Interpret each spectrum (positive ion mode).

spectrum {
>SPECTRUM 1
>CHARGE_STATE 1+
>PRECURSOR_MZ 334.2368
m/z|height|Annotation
63.0095|71|
70.0654|268|C4H8N+
79.0544|112|C6H7+
91.0549|155|C7H7+
105.0702|282|C8H9+
116.0705|101|C5H10NO2+
119.0853|86|C9H11+
133.1019|88|C10H13+
203.1436|221|C14H19O+
219.1751|999|C15H23O+
}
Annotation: Ion C20H32NO3+, likely [M+H]+ of C20H31NO3; structure open. RT 290 s. Energy setting: 53.
Candidates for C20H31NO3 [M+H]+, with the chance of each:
CC(C)(C)c1cc(CN2CCCC2C(=O)O)cc(C(C)(C)C)c1O (in silico) (19%)
other (81%)

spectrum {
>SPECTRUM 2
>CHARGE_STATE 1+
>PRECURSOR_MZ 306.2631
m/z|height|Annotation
70.0656|536|C4H8N+
132.1023|310|C6H14NO2+
244.2274|508|C14H30NO2+ loss of C2H6O2
290.9717|300|
306.2650|999|C16H36NO4+ (precursor)
}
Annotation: Ion C16H36NO4+, likely [M+H]+ of C16H35NO4; structure open. RT 290 s. Energy setting: 53.
Candidates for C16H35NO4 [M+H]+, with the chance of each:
2-[2-[2-(2-hydroxyethoxy)ethyl-octylamino]ethoxy]ethanol, CCCCCCCCN(CCOCCO)CCOCCO (12%)
other (88%)

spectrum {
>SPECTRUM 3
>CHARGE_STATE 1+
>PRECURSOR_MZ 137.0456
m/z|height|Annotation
55.0295|170|C2H3N2+ loss of C3H2N2O
59.9223|108|
64.0062|79|C3N2+•
82.0405|92|C3H4N3+ loss of C2HNO
110.0356|269|C4H4N3O+ loss of HCN
119.0359|225|C5H3N4+ loss of H2O
122.0844|168|
133.8735|101|
137.0464|999|C5H5N4O+ (precursor)
}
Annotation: Ion C5H5N4O+, likely [M+H]+ of C5H4N4O; structure open. RT 291 s. Energy setting: 53.
Candidates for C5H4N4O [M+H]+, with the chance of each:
Allopurinol, Oc1ncnc2n[nH]cc12 (47%)
Hypoxanthine, Oc1ncnc2nc[nH]c12 (7%)
other (46%)

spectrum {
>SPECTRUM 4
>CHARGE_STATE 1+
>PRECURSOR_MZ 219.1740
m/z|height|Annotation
55.0549|90|C4H7+
67.0546|86|C5H7+
79.0544|160|C6H7+
88.0761|97|
91.0546|350|C7H7+
93.0700|104|C7H9+
103.0546|86|C8H7+
105.0703|219|C8H9+
117.0702|119|C9H9+
119.0862|194|C9H11+
131.0864|120|C10H11+ loss of C5H12O
133.1020|124|C10H13+ loss of C5H10O
166.1813|83|
203.1443|406|C14H19O+ loss of CH4
219.1751|999|C15H23O+ (precursor)
}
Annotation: Ion formula C15H23O+; adduct and structure open. RT 294 s. Energy setting: 53.

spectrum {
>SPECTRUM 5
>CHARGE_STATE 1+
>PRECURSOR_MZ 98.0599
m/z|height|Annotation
70.0655|90|C4H8N+ loss of CO
84.0750|40|
87.8646|34|
98.0604|999|C5H8NO+ (precursor)
}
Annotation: Ion formula C5H8NO+; adduct and structure open. RT 297 s. Energy setting: 53.
Candidates, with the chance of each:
3-prop-2-enylaziridin-2-one, C=CCC1NC1=O as [M+H]+ (6%)
Proline, O=C(O)C1CCCN1 as [M+H-H2O]+ (4%)
other (90%)

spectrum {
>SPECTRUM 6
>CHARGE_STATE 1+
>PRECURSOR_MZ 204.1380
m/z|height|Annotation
65.0389|54|C5H5+
67.0547|43|C5H7+
91.0546|999|C7H7+
91.9497|79|
107.0499|41|C7H7O+ loss of C6H11N
115.0547|46|C9H7+ loss of C4H11NO
117.0704|98|C9H9+ loss of C4H9NO
128.0630|45|
129.0703|46|C10H9+ loss of C3H9NO
145.1019|129|C11H13+ loss of C2H5NO
173.0968|126|C12H13O+ loss of CH5N
}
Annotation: Ion formula C13H18NO+; adduct and structure open. RT 300 s. Energy setting: 53.

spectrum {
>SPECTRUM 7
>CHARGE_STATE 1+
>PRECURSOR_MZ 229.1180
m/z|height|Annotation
55.0548|238|C4H7+
56.0499|114|C3H6N+
60.0448|136|C2H6NO+
68.1009|80|
74.0239|103|C2H4NO2+
82.0654|999|C5H8N+
91.9511|114|
124.0760|128|C7H10NO+
128.0708|89|C6H10NO2+
170.0824|96|C8H12NO3+ loss of C2H5NO
187.1076|105|C8H15N2O3+ loss of C2H2O
}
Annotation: Ion formula C10H17N2O4+; adduct and structure open. Class: Carboxylic acids and derivatives. RT 304 s. Energy setting: 53.

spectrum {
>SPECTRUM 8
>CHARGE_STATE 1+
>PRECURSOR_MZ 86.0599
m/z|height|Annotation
58.0626|73|
58.0656|378|C3H8N+ loss of CO
71.0732|216|
86.0604|999|C4H8NO+ (precursor)
}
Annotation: Ion formula C4H8NO+; adduct and structure open. RT 307 s. Energy setting: 53.
Candidates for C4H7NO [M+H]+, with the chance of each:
1,3-dimethylaziridin-2-one, CC1C(=O)N1C (24%)
Methacrylamide, C=C(C)C(N)=O (9%)
2-methyl-2H-oxet-3-amine, CC1OC=C1N (4%)
other (63%)

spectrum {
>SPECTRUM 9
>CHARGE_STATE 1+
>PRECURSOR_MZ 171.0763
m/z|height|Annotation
52.9775|23|
56.0500|248|C3H6N+
72.0445|31|
83.0607|69|C4H7N2+ loss of C3H4O3
84.0447|999|C4H6NO+ loss of C3H5NO2
91.9493|66|
97.0399|42|C4H5N2O+ loss of C3H6O2
98.1086|27|
111.0556|303|C5H7N2O+ loss of C2H4O2
112.0634|53|
130.0505|311|C5H8NO3+ loss of C2H3N
171.0771|136|C7H11N2O3+ (precursor)
}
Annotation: Ion formula C7H11N2O3+; adduct and structure open. RT 310 s. Energy setting: 53.

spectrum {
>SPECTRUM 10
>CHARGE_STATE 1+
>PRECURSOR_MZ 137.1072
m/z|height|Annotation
95.0607|277|C5H7N2+ loss of C3H6
96.0687|253|
109.0762|126|C6H9N2+ loss of C2H4
137.1080|999|C8H13N2+ (precursor)
}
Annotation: Ion formula C8H13N2+; adduct and structure open. RT 313 s. Energy setting: 53.

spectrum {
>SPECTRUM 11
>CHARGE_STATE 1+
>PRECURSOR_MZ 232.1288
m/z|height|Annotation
56.0499|589|C3H6N+
67.0546|218|C5H7+
84.0811|999|C5H10N+
127.0868|427|C6H11N2O+
128.0709|354|C6H10NO2+
190.1340|144|
192.1145|137|
215.1022|161|
}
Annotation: Ion C9H18N3O4+, likely [M+H]+ of C9H17N3O4; structure open. Class: Carboxylic acids and derivatives. RT 323 s. Energy setting: 53.
Candidates, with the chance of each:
N-acetylhomocitrulline, CC(=O)NC(CCCCNC(N)=O)C(=O)O as [M+H]+ (35%)
N6-[(2-Propynyloxy)carbonyl]-lysine, C#COC(=O)NCCCCC(N)C(=O)O as [M+NH4]+ (3%)
other (62%)

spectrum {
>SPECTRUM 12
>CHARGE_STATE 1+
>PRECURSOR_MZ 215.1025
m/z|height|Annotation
56.0500|922|C3H6N+
59.8948|190|
82.0658|202|C5H8N+
82.0820|203|
84.0810|999|C5H10N+
87.1028|223|
89.0481|193|
91.9509|246|
100.0761|456|C5H10NO+
127.0871|484|C6H11N2O+ loss of C3H4O3
128.0711|368|C6H10NO2+ loss of C3H5NO2
189.8665|255|
}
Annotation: Ion formula C9H15N2O4+; adduct and structure open. Class: Carboxylic acids and derivatives. RT 330 s. Energy setting: 53.

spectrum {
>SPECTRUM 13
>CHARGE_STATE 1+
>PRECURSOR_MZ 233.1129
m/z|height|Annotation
56.0500|254|C3H6N+
62.0605|174|C2H8NO+
84.0447|999|C4H6NO+
85.0845|85|
90.9037|64|
91.9481|101|
91.9531|99|
116.8855|74|
128.0713|403|C6H10NO2+
130.0505|211|C5H8NO3+
}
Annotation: Ion C9H17N2O5+, likely [M+H]+ of C9H16N2O5; structure open. Class: Carboxylic acids and derivatives. RT 337 s. Energy setting: 53.
Candidates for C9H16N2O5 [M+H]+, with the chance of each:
2-acetamido-5-(2-hydroxyethylamino)-5-oxopentanoic acid, CC(=O)NC(CCC(=O)NCCO)C(=O)O (in silico) (16%)
other (84%)

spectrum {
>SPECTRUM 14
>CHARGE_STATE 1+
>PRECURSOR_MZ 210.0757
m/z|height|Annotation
53.0392|70|C4H5+
67.0545|263|C5H7+
79.0548|56|C6H7+
91.9485|143|
94.0654|575|C6H8N+
106.0656|122|C7H8N+
122.0605|145|C7H8NO+ loss of C3H4O3
123.0682|135|C7H9NO+•
150.0556|999|C8H8NO2+ loss of C2H4O2
192.0667|184|C10H10NO3+ loss of H2O
210.0770|367|C10H12NO4+ (precursor)
}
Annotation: Ion C10H12NO4+, likely [M+H]+ of C10H11NO4; structure open. Class: Pyridines and derivatives. RT 340 s. Energy setting: 53.
Candidates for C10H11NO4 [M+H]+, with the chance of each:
(4-formyl-5-hydroxy-6-methyl-3-pyridinyl)methyl acetate, CC(=O)OCc1cnc(C)c(O)c1C=O (in silico) (17%)
3-(4-formyl-5-hydroxy-6-methyl-3-pyridinyl)propanoic acid, Cc1ncc(CCC(=O)O)c(C=O)c1O (5%)
other (78%)

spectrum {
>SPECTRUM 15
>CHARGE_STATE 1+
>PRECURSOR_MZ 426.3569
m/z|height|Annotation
55.0549|27|C4H7+
57.0339|101|C3H5O+
57.0704|41|C4H9+
58.0654|26|
60.0813|144|C3H10N+
84.0811|84|
85.0287|999|C4H5O2+
86.0323|44|
91.9504|61|
107.8567|28|
108.8692|26|
}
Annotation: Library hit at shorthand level: CAR 18:1 | C25H47NO4 | [M+H]+. Double-bond position and branching are not determined. Class: acylcarnitine. RT 340 s. Energy setting: 53.

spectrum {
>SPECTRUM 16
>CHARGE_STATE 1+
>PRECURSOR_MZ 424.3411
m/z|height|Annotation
55.0547|113|C4H7+
57.0315|23|
57.0340|129|C3H5O+
58.0655|51|C3H8N+
60.0813|154|C3H10N+
67.0546|110|C5H7+
69.0702|42|C5H9+
74.0017|25|
79.0545|55|C6H7+
81.0702|66|C6H9+
84.0811|66|C5H10N+
85.0287|999|C4H5O2+
91.0545|35|
95.0861|40|C7H11+
140.0388|30|
414.7007|34|
424.3429|566|C25H46NO4+ (precursor)
}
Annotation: Ion formula C25H46NO4+; adduct and structure open. Class: Fatty Acyls. RT 343 s. Energy setting: 53.

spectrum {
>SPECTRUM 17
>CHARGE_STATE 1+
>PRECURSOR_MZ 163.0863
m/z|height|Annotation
53.0391|48|C4H5+
65.0389|75|C5H5+ loss of C4H6N2O
91.0546|443|C7H7+ loss of C2H4N2O
91.9502|56|
95.0495|121|C6H7O+ loss of C3H4N2
103.0547|97|C8H7+ loss of CH4N2O
116.0499|95|C8H6N+ loss of CH5NO
117.0580|100|C8H7N+•
118.0654|186|C8H8N+ loss of CH3NO
120.0813|120|C8H10N+ loss of HNCO
146.0607|999|C9H8NO+ loss of NH3
163.0866|208|C9H11N2O+ (precursor)
}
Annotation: Ion formula C9H11N2O+; adduct and structure open. RT 344 s. Energy setting: 53.

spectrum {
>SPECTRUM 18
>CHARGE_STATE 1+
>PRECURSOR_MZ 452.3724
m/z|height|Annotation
55.0547|88|C4H7+
57.0340|72|C3H5O+
60.0812|177|C3H10N+
67.0547|95|C5H7+
84.0809|57|C5H10N+
85.0288|999|C4H5O2+
150.8186|62|
185.0648|59|
194.0998|64|
353.0875|68|
452.3756|443|C27H50NO4+ (precursor)
}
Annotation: Ion formula C27H50NO4+; adduct and structure open. Class: Fatty Acyls. RT 344 s. Energy setting: 53.

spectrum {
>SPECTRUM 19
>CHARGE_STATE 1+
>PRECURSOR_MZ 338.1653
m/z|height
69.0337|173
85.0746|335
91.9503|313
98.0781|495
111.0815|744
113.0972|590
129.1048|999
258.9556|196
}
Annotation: Unknown. RT 344 s. Energy setting: 53.

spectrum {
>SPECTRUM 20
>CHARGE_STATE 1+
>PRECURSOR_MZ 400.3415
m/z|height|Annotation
57.0340|121|C3H5O+
57.0704|38|
58.0373|26|
60.0813|132|C3H10N+
84.0810|61|C5H10N+
85.0287|999|C4H5O2+
86.0321|193|
91.9487|26|
}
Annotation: Ion formula C23H46NO4+; adduct and structure open. Class: Fatty Acyls. RT 350 s. Energy setting: 53.

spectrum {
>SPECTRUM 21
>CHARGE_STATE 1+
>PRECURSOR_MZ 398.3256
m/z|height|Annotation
55.0547|107|C4H7+
57.0340|111|C3H5O+
58.0656|34|
60.0813|133|C3H10N+
67.0545|29|
69.0703|47|C5H9+
79.0545|20|
81.0704|35|
84.0811|65|C5H10N+
85.0287|999|C4H5O2+
93.0702|21|
144.1025|21|
398.3275|415|C23H44NO4+ (precursor)
}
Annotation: Ion formula C23H44NO4+; adduct and structure open. Class: Fatty Acyls. RT 350 s. Energy setting: 53.

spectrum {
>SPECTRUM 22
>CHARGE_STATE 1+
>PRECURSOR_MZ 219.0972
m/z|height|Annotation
55.0547|37|
56.0500|169|C3H6N+
82.9115|41|
84.0447|999|C4H6NO+
91.9492|53|
130.0505|315|C5H8NO3+ loss of C3H7NO2
184.0612|72|C8H10NO4+ loss of H2O + NH3
203.1443|55|
}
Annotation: Ion C8H15N2O5+, likely [M+H]+ of C8H14N2O5; structure open. Class: Carboxylic acids and derivatives. RT 357 s. Energy setting: 53.
Candidates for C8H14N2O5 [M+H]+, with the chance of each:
Alanine glutamate, CC(N)C(=O)NC(CCC(=O)O)C(=O)O (30%)
CC(NC(=O)CCC(N)C(=O)O)C(=O)O (13%)
N-lactoylglutamine, CC(O)C(=O)NC(CCC(N)=O)C(=O)O (6%)
other (51%)

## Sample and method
Sample origin: Rattus norvegicus
Acquired on: Thermo Q Exactive Orbitrap
Treatment: fluoxetine
Dose: 15 mg/kg/day
Health: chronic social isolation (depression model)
Time: 3 weeks treatment
Material: serum
Run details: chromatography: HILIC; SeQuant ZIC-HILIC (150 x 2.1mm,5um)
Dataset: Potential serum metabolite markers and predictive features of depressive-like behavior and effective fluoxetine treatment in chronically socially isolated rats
